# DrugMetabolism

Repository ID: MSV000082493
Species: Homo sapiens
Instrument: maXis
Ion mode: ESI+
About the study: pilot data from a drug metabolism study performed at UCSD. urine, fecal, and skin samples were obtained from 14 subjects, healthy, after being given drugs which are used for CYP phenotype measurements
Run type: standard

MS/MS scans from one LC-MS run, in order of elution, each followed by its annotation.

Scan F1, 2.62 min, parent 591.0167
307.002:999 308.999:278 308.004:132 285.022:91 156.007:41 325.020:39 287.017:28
Composition C20H18Cl2N8NaO4S2+; not identified further. Likely class: Benzene and substituted derivatives.

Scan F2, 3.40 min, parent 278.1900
278.190:999[C20H24N+ precursor] 233.132:187[C18H17+] 191.084:37[C15H11+] 117.066:36 234.135:33 205.100:24[C16H13+] 105.065:22 91.049:21 218.109:18 155.083:17[C12H11+] 179.083:13[C14H11+] 178.077:10 192.087:8 203.084:8 204.088:6 84.075:6
Composition C20H24N+; not identified further. Likely class: Dibenzocycloheptenes.

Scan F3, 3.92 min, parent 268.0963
268.096:999[C16H14NO3+ precursor] 212.105:84[C14H14NO+] 184.110:83[C13H14N+] 213.107:7 185.114:6
Composition C16H14NO3+; not identified further. May be an in-source fragment.

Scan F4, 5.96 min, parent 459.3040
347.178:999[C20H28O3P+] 403.240:711[C24H36O3P+] 459.305:527[C28H44O3P+ precursor] 291.119:423 404.247:231 292.123:136 347.131:108 235.054:93 457.331:72 235.028:68 117.081:66 365.192:64 301.163:59 403.192:53 456.374:53 234.266:49 151.937:47 160.971:45
Likely formula C28H43O3P ([M+H]+, ion C28H44O3P+). Likely class: Benzene and substituted derivatives.
Structure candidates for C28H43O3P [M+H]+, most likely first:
- 0.53 bis(2,4-ditert-butylphenyl) hydrogen phosphite, CC(C)(C)c1ccc(OP(O)Oc2ccc(C(C)(C)C)cc2C(C)(C)C)c(C(C)(C)C)c1
- 0.03 bis(2,6-ditert-butylphenyl) hydrogen phosphite, CC(C)(C)c1cccc(C(C)(C)C)c1OP(O)Oc1c(C(C)(C)C)cccc1C(C)(C)C
- 0.44 none of these
